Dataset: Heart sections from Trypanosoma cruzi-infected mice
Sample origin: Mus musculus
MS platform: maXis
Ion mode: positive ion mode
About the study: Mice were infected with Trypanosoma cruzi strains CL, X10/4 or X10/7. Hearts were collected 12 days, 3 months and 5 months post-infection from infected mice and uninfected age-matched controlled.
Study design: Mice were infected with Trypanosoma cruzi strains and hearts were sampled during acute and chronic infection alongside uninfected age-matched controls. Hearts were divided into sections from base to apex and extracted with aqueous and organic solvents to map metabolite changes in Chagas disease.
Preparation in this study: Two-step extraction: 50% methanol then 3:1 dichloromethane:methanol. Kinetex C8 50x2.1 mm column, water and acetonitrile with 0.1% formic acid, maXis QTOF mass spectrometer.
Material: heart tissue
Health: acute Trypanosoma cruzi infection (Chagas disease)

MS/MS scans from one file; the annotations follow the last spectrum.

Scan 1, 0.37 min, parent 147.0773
84.0448 : 10000 C4H6NO+ (loss of CH5NO2) | 84.0814 : 2729 | 85.0295 : 311 C4H5O2+ (loss of CH6N2O) | 85.0486 : 280 | 87.0444 : 368 | 102.0549 : 300 C4H8NO2+ (loss of CH3NO) | 130.0508 : 2260 C5H8NO3+ (loss of NH3) | 130.0877 : 422 | 147.0767 : 213 C5H11N2O3+ precursor
Scan 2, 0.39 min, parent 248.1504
80.0477 : 378 | 84.0820 : 723 C5H10N+ | 85.0287 : 10000 C4H5O2+ | 86.0310 : 268 | 101.0078 : 230 | 103.0398 : 815 C4H7O3+ | 118.0864 : 1174 C5H12NO2+ | 123.0548 : 2151 | 144.1008 : 771 C7H14NO2+ | 162.1145 : 340 | 184.0112 : 240 | 189.0727 : 719 | 229.0209 : 206 | 248.1504 : 2352 C11H22NO5+ precursor
Scan 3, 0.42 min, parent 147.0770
84.0447 : 10000 C4H6NO+ (loss of CH5NO2) | 84.0812 : 1249 | 85.0280 : 213 C4H5O2+ (loss of CH6N2O) | 102.0555 : 303 C4H8NO2+ (loss of CH3NO) | 130.0505 : 2502 C5H8NO3+ (loss of NH3) | 147.0771 : 218 C5H11N2O3+ precursor
Scan 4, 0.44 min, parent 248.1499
80.0498 : 635 C5H6N+ | 85.0283 : 10000 C4H5O2+ | 86.0321 : 782 | 96.9909 : 255 | 97.0274 : 288 | 100.9939 : 342 | 103.0389 : 619 C4H7O3+ | 118.0857 : 695 C5H12NO2+ | 123.0558 : 2800 | 125.0078 : 239 | 126.0220 : 771 | 129.0795 : 201 | 131.0207 : 385 | 144.1029 : 440 C7H14NO2+ | 145.0474 : 391 | 149.0321 : 277 | 158.9729 : 244 | 167.9990 : 201 | 189.0757 : 472 C8H13O5+ (loss of C3H9N) | 244.9406 : 223 | 248.1502 : 1949 C11H22NO5+ precursor
Scan 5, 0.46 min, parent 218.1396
85.0293 : 10000 C4H5O2+ | 86.0311 : 856 | 86.0619 : 929 | 90.0557 : 880 C3H8NO2+ | 127.0601 : 905 | 131.0189 : 782 | 136.9305 : 685 | 144.1021 : 807 C7H14NO2+ (loss of C3H6O2) | 154.9441 : 1002 | 175.0115 : 856 | 181.9753 : 1002 | 185.0504 : 929 | 211.0177 : 758 | 218.1396 : 758 C10H20NO4+ precursor
Scan 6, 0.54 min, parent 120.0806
80.0477 : 707 | 103.0528 : 10000 C8H7+ (loss of NH3) | 105.0501 : 1910 | 120.0815 : 7993 C8H10N+ precursor
Scan 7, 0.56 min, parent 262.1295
84.0822 : 749 C5H10N+ | 85.0287 : 10000 C4H5O2+ | 86.0987 : 1361 | 87.0827 : 475 | 90.0566 : 2173 C3H8NO2+ | 100.9916 : 487 | 101.0238 : 412 C4H5O3+ | 103.0382 : 424 C4H7O3+ | 107.0498 : 512 C7H7O+ | 110.0366 : 475 | 120.9547 : 487 | 122.0751 : 462 | 129.9936 : 399 | 130.0484 : 349 | 130.0886 : 499 | 132.0776 : 974 | 136.0658 : 475 | 137.0455 : 999 C4H9O5+ | 144.1015 : 374 | 145.0571 : 587 | 155.0390 : 462 | 156.0086 : 399 | 158.0105 : 337 | 165.0525 : 412 | 174.0353 : 337 | 187.0356 : 399 | 245.9732 : 424 | 262.1290 : 2147 C11H20NO6+ precursor
Scan 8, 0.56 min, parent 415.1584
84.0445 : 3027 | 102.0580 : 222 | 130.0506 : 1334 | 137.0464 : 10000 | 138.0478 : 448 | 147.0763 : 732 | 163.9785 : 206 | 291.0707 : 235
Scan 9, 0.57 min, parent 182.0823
74.9516 : 939 | 77.0398 : 880 C6H5+ | 91.0541 : 10000 C7H7+ (loss of C2H5NO3) | 92.9647 : 1290 | 94.0619 : 1965 | 95.0509 : 3313 | 97.9690 : 2112 | 98.9835 : 1495 | 105.0436 : 2200 | 106.0667 : 1290 | 106.9991 : 1085 | 107.0487 : 1671 C7H7O+ (loss of C2H5NO2) | 109.0674 : 968 | 113.9648 : 997 | 115.9788 : 821 | 118.9184 : 1554 | 119.0493 : 5747 C8H7O+ (loss of CH5NO2) | 123.0436 : 7271 C7H7O2+ (loss of C2H5NO) | 124.9906 : 850 | 131.9748 : 3577 | 136.0752 : 5894 C8H10NO+ (loss of CH2O2) | 137.0587 : 850 C8H9O2+ (loss of CH3NO) | 137.0785 : 1115 | 147.0433 : 2932 C9H7O2+ (loss of H2O + NH3) | 150.0550 : 2288 | 151.0383 : 997 | 156.9731 : 997 | 176.9812 : 850
Scan 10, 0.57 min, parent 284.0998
84.0449 : 1138 C4H6NO+ | 85.0477 : 330 | 90.9662 : 394 | 98.9841 : 319 | 99.9856 : 372 | 102.0525 : 330 | 103.0622 : 394 | 109.0509 : 234 | 110.0345 : 1564 C4H4N3O+ | 126.0249 : 415 | 130.0480 : 500 | 135.0303 : 2957 | 137.0364 : 457 | 137.0646 : 447 | 147.0804 : 851 | 148.0811 : 319 | 150.0812 : 500 | 152.0567 : 10000 C5H6N5O+ | 152.9424 : 351 | 153.0423 : 2788 | 154.0647 : 287 | 154.9427 : 223 | 176.9731 : 351 | 188.9249 : 627 | 190.9044 : 245 | 194.0558 : 234 | 246.9928 : 298 | 254.1117 : 351
Scan 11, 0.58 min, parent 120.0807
80.0484 : 724 C5H6N+ (loss of C3H4) | 93.0716 : 1044 | 96.0290 : 986 | 101.1150 : 1652 | 103.0197 : 1130 | 103.0547 : 10000 C8H7+ (loss of NH3) | 104.0579 : 1536 | 105.0457 : 3333 | 120.0775 : 782
Scan 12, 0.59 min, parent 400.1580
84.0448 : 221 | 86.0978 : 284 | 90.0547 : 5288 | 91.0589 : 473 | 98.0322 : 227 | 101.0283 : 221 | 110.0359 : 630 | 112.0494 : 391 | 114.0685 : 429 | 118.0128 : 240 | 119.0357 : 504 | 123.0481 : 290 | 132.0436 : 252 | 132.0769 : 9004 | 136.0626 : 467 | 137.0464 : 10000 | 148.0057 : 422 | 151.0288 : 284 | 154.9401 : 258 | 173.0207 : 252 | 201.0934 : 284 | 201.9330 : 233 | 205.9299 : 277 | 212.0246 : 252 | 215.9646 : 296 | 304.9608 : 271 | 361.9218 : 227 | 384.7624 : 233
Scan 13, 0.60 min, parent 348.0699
94.0393 : 298 C4H4N3+ | 97.0291 : 1378 C5H5O2+ | 98.9831 : 207 H4O4P+ | 110.0344 : 210 | 119.0368 : 1082 | 126.0197 : 263 | 136.0616 : 10000 | 137.0456 : 7446 | 138.0488 : 289 | 188.9253 : 228 | 348.0739 : 547 C10H15N5O7P+ precursor
Scan 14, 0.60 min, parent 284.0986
82.0408 : 300 | 83.0863 : 364 | 84.0433 : 1256 | 85.0398 : 282 | 109.0507 : 582 | 110.0338 : 1702 C4H4N3O+ | 130.0513 : 964 C5H8NO3+ | 134.0219 : 291 | 135.0317 : 2749 | 136.0307 : 300 | 137.0471 : 300 | 152.0570 : 10000 C5H6N5O+ | 152.9928 : 300 | 153.0417 : 2849 C5H5N4O2+ | 154.0429 : 309 | 168.9222 : 309 | 178.9716 : 327 | 184.0148 : 291 | 188.9282 : 664 | 196.9374 : 291 | 197.0110 : 337 | 200.9497 : 300 | 203.9090 : 346 | 208.1119 : 337 | 213.0426 : 528 | 220.9306 : 364 | 245.9668 : 291 | 264.8946 : 291
Scan 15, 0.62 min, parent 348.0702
97.0284 : 1382 C5H5O2+ | 98.9844 : 282 | 110.0371 : 521 | 119.0359 : 552 | 120.0809 : 203 | 126.0233 : 357 | 136.0621 : 10000 | 137.0457 : 6875 | 138.0498 : 401
Scan 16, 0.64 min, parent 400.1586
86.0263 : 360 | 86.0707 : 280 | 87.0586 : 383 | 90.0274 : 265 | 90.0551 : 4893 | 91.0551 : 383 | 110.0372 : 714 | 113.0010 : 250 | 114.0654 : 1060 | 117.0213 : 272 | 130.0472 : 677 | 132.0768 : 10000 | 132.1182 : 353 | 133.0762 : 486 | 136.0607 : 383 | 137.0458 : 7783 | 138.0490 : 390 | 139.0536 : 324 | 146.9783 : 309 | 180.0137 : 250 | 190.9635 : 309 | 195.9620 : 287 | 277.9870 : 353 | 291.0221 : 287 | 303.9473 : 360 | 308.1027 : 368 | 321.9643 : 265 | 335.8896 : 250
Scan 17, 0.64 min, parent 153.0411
86.9922 : 1190 | 95.0501 : 706 | 95.0614 : 1227 | 108.0199 : 669 C4H2N3O+ (loss of CH3NO) | 110.0343 : 10000 C4H4N3O+ (loss of HNCO) | 110.0619 : 1263 | 110.1405 : 558 | 111.0445 : 632 | 113.0073 : 892 | 116.0251 : 1338 | 119.0351 : 818 | 120.0314 : 1263 | 125.0589 : 892 | 129.0231 : 1301 | 130.0143 : 446 | 135.0299 : 5874 C5H3N4O+ (loss of H2O) | 136.0144 : 1041 | 136.9293 : 1041 | 142.9635 : 1152 | 153.0385 : 3345
Scan 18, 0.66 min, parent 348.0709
97.0288 : 1514 C5H5O2+ | 98.0312 : 279 | 98.9854 : 298 | 110.0353 : 656 | 119.0359 : 1080 | 136.0624 : 10000 | 137.0461 : 9155 | 138.0463 : 890 | 348.0685 : 383 C10H15N5O7P+ precursor
Scan 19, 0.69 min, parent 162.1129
84.0432 : 927 C4H6NO+ (loss of C3H10O2) | 85.0291 : 1544 C4H5O2+ (loss of C3H11NO) | 91.0546 : 544 C7H7+ (loss of H9NO3) | 102.0917 : 912 C5H12NO+ (loss of C2H4O2) | 103.0379 : 3206 C4H7O3+ (loss of C3H9N) | 104.0471 : 353 | 118.9408 : 353 | 120.9431 : 294 | 131.0484 : 588 | 136.9555 : 500 | 142.9603 : 603 | 162.1121 : 10000 C7H16NO3+ precursor
Scan 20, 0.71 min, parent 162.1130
85.0284 : 4688 C4H5O2+ (loss of C3H11NO) | 91.0545 : 1320 C7H7+ (loss of H9NO3) | 102.0760 : 1089 | 102.0923 : 3003 C5H12NO+ (loss of C2H4O2) | 103.0394 : 4092 C4H7O3+ (loss of C3H9N) | 103.9253 : 1320 | 116.0554 : 1782 | 116.0721 : 1584 C5H10NO2+ (loss of C2H6O) | 116.9534 : 1387 | 162.1118 : 10000 C7H16NO3+ precursor
Scan 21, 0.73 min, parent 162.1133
85.0287 : 3706 C4H5O2+ (loss of C3H11NO) | 96.0806 : 382 C6H10N+ (loss of CH6O3) | 102.0646 : 500 | 102.0899 : 1530 C5H12NO+ (loss of C2H4O2) | 103.0399 : 5234 C4H7O3+ (loss of C3H9N) | 112.9890 : 1088 | 132.0549 : 1323 | 151.9690 : 883 | 162.1130 : 10000 C7H16NO3+ precursor
Scan 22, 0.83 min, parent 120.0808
77.0393 : 266 | 79.0564 : 274 | 90.9490 : 266 | 91.0555 : 2053 C7H7+ (loss of CH3N) | 93.0698 : 628 C7H9+ (loss of HCN) | 95.0512 : 620 | 96.9925 : 242 | 103.0545 : 10000 C8H7+ (loss of NH3) | 104.0570 : 266 | 105.0444 : 1827 | 120.0806 : 5845 C8H10N+ precursor

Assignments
1 (147.0773): Putatively Glutamine (C5H10N2O3, [M+H]+): N=C(O)CCC(N)C(=O)O
2 (248.1504): acylcarnitine; CAR 4:0;O; C11H21NO5; [M+H]+.
3 (147.0770): Neutral formula C5H10N2O3 ([M+H]+); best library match Glutamine, SMILES N=C(O)CCC(N)C(=O)O.
4 (248.1499): Lipid: CAR 4:0;O (C11H21NO5, [M+H]+).
5 (218.1396): Ion formula C10H20NO4+; adduct and structure open. Confidence 0.97.
6 (120.0806): Ion formula C8H10N+; adduct and structure open. Confidence 0.93.
7 (262.1295): Level 3: CAR 4:1;O2 | C11H19NO6 | [M+H]+.
8 (415.1584): No annotation.
9 (182.0823): Tentative: Tyrosine (C9H11NO3, [M+H]+), NC(Cc1ccc(O)cc1)C(=O)O, or a close isomer.
10 (284.0998): Ion C10H14N5O5+, likely [M+H]+ of C10H13N5O5; structure open. Class: Purine nucleosides. Confidence 0.94.
Possible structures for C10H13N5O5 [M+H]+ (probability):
  Guanosine, Nc1nc2c(ncn2C2OC(CO)C(O)C2O)c(=O)[nH]1 (0.41)
  none of these (0.59)
11 (120.0807): Ion formula C8H10N+; adduct and structure open. Confidence 0.99.
12 (400.1580): No confident match or formula.
13 (348.0699): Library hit: adenosine 5'-monophosphate; C10H14N5O7P; [M+H]+; Nc1ncnc2c1ncn2C1OC(COP(=O)(O)O)C(O)C1O.
14 (284.0986): Ion C10H14N5O5+, likely [M+H]+ of C10H13N5O5; structure open. Class: Purine nucleosides.
Possible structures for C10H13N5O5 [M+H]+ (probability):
  Guanosine, Nc1nc2c(ncn2C2OC(CO)C(O)C2O)c(=O)[nH]1 (0.40)
  none of these (0.60)
15 (348.0702): Neutral formula C10H14N5O7P ([M+H]+); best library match adenosine 5'-monophosphate, SMILES Nc1ncnc2c1ncn2C1OC(COP(=O)(O)O)C(O)C1O. Belongs to Purine nucleotides.
16 (400.1586): Not annotated.
17 (153.0411): Ion C5H5N4O2+, likely [M+H]+ of C5H4N4O2; structure open.
Possible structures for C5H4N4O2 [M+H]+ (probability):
  Oxypurinol, O=c1nc2[nH][nH]cc-2c(=O)[nH]1 (0.13)
  7-hydroxy-1H-purin-6-one, O=c1[nH]cnc2ncn(O)c12 (0.04)
  1-hydroxy-7H-purin-6-one, O=c1c2[nH]cnc2ncn1O (0.03)
  none of these (0.80)
18 (348.0709): [M+H]+ of C10H14N5O7P. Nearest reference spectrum adenosine 5'-monophosphate, OP(=O)(O)OCC1OC(n2cnc3c(N)ncnc32)C(O)C1O; the fit is partial, so an isomer is as likely. Belongs to Nucleosides, nucleotides, and analogues / Purine nucleotides.
19 (162.1129): Ion formula C7H16NO3+; adduct and structure open. Class: Organonitrogen compounds.
20 (162.1130): Ion formula C7H16NO3+; adduct and structure open. Class: Organonitrogen compounds.
21 (162.1133): Ion formula C7H16NO3+; adduct and structure open. Class: Organonitrogen compounds. Confidence 1.00.
22 (120.0808): Ion formula C8H10N+; adduct and structure open. Confidence 1.00.
